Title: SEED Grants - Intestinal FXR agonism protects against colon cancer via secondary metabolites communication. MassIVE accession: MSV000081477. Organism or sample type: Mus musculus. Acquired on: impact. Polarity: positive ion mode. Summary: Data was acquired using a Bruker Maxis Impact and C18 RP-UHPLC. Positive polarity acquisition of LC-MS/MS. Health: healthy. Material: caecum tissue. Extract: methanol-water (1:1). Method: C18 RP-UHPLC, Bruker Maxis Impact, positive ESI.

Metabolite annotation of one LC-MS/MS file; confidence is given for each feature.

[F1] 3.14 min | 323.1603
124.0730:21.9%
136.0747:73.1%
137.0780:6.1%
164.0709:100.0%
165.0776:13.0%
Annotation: Ion formula C16H23N2O5+; adduct and structure open.
Fragment ions: 136.0747: C8H10NO+; 164.0709: C9H10NO2+; 165.0776: C9H11NO2+•

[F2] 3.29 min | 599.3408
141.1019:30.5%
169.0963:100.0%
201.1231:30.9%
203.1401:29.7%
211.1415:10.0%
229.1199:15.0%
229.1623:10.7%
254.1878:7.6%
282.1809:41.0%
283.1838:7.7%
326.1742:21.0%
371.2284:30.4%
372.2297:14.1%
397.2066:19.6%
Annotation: Likely formula C27H46N6O9 ([M+H]+, ion C27H47N6O9+). Likely class: Polypeptides.
Fragment ions: 141.1019: C7H13N2O+; 169.0963: C8H13N2O2+; 201.1231: C9H17N2O3+; 211.1415: C9H17N5O+•; 229.1199: C11H13N6+; 282.1809: C14H24N3O3+; 326.1742: C20H24NO3+; 371.2284: C17H31N4O5+; 397.2066: C18H29N4O6+

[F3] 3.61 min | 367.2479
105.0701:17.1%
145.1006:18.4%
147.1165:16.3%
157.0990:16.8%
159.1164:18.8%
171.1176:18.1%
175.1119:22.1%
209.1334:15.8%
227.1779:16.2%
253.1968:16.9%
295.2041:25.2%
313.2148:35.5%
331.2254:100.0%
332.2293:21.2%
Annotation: Likely formula C21H34O5 ([M+H]+, ion C21H35O5+). Likely class: Steroids and steroid derivatives.
Fragment ions: 105.0701: C8H9+; 145.1006: C11H13+; 147.1165: C11H15+; 159.1164: C12H15+; 175.1119: C12H15O+; 295.2041: C21H27O+; 313.2148: C21H29O2+; 331.2254: C21H31O3+
Structure candidates for C21H34O5 [M+H]+, most likely first: Cortolone, CC12CCC(O)CC1CCC1C2C(=O)CC2(C)C1CCC2(O)C(O)CO: 0.36; CC12CC(=O)C3C(CCC4C(O)C(O)CCC43C)C1CCC2C(O)CO (in silico): 0.03; none of these: 0.61

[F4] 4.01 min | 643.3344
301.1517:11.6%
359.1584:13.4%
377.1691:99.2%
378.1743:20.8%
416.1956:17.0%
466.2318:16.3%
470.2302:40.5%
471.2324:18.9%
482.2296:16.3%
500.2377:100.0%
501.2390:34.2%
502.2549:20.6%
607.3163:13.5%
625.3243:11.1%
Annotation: Formula C31H43FN8O6 ([M+H]+), rings plus double bonds: 14. No structure assigned.
Fragment ions: 466.2318: C26H32N3O5+; 500.2377: C24H32N6O6+•; 502.2549: C24H33FN7O4+; 607.3163: C31H40FN8O4+; 625.3243: C31H42FN8O5+

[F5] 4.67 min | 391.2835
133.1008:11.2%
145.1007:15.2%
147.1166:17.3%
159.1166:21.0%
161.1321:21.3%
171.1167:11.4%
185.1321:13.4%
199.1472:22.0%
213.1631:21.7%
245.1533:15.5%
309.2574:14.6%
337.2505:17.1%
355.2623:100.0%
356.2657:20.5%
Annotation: C24H40O5, seen as [M+H-H2O]+. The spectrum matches cholic acid, CC(CCC(=O)O)C1CCC2C3C(O)CC4CC(O)CCC4(C)C3CC(O)C12C (MSI level 2). The spectrum does not separate it from 1,3,12-Trihydroxycholan-24-oic acid (CC(CCC(=O)O)C1CCC2C3CCC4CC(O)CC(O)C4(C)C3CC(O)C12C). Class: Lipids and lipid-like molecules > Steroids and steroid derivatives.
Fragment ions: 133.1008: C10H13+; 145.1007: C11H13+; 147.1166: C11H15+; 159.1166: C12H15+; 161.1321: C12H17+; 171.1167: C13H15+; 185.1321: C14H17+; 199.1472: C15H19+; 213.1631: C16H21+; 245.1533: C16H21O2+; 309.2574: C23H33+; 355.2623: C24H35O2+

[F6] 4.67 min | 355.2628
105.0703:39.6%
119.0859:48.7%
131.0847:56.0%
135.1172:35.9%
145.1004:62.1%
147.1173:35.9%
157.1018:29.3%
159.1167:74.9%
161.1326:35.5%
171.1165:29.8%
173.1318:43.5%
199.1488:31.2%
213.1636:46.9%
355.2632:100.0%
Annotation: Ion formula C24H35O2+; adduct and structure open. Likely class: Steroids and steroid derivatives.
Fragment ions: 105.0703: C8H9+; 119.0859: C9H11+; 131.0847: C10H11+; 135.1172: C10H15+; 145.1004: C11H13+; 147.1173: C11H15+; 157.1018: C12H13+; 159.1167: C12H15+; 161.1326: C12H17+; 171.1165: C13H15+; 173.1318: C13H17+; 213.1636: C16H21+; 355.2632: C24H35O2+ (precursor)

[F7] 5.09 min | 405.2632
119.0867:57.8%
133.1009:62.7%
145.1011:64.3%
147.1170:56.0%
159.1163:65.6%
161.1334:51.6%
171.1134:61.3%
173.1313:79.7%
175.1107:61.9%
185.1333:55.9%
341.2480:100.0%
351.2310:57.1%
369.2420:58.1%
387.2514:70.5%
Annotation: Ion formula C24H37O5+; adduct and structure open.
Fragment ions: 133.1009: C10H13+; 145.1011: C11H13+; 147.1170: C11H15+; 159.1163: C12H15+; 173.1313: C13H17+; 175.1107: C12H15O+; 341.2480: C23H33O2+; 351.2310: C24H31O2+; 369.2420: C24H33O3+; 387.2514: C24H35O4+

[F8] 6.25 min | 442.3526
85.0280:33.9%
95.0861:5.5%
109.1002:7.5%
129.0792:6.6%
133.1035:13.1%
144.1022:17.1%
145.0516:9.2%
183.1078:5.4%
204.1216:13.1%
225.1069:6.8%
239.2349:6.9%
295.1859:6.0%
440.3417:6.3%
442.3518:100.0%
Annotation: acylcarnitine; CAR 18:1;O; C25H47NO5; [M+H]+. The places of the oxygens and of any double bond are not determined.
Fragment ions: 85.0280: C4H5O2+; 95.0861: C7H11+; 109.1002: C8H13+; 144.1022: C7H14NO2+; 145.0516: C9H7NO+•; 442.3518: C25H48NO5+ (precursor)

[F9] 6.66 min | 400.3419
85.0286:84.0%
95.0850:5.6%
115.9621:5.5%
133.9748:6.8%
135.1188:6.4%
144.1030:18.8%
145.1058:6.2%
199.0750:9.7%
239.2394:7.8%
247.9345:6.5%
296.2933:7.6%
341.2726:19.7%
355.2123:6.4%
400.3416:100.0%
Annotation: Ion formula C23H46NO4+; adduct and structure open. Likely class: Fatty Acyls.
Fragment ions: 85.0286: C4H5O2+; 95.0850: C7H11+; 296.2933: C19H38NO+; 400.3416: C23H46NO4+ (precursor)

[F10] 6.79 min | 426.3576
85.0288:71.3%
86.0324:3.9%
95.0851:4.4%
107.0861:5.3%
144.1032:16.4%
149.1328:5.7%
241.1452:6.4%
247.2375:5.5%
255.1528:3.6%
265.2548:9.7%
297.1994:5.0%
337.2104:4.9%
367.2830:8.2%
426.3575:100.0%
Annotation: Ion formula C25H48NO4+; adduct and structure open. Likely class: Fatty Acyls.
Fragment ions: 85.0288: C4H5O2+; 95.0851: C7H11+; 107.0861: C8H11+; 149.1328: C11H17+; 367.2830: C22H39O4+; 426.3575: C25H48NO4+ (precursor)

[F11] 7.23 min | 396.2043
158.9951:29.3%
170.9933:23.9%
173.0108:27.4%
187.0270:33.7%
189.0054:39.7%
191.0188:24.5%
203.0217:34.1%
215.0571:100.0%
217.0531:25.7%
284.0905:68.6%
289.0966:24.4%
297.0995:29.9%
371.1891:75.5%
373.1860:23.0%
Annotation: Not annotated.

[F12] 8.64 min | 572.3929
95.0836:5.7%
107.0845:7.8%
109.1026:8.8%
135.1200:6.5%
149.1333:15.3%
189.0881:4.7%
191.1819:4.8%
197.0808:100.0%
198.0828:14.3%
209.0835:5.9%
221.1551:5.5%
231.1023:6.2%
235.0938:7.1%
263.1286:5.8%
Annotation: Ion formula C34H54NO6+; adduct and structure open.
Fragment ions: 107.0845: C8H11+; 197.0808: C10H13O4+
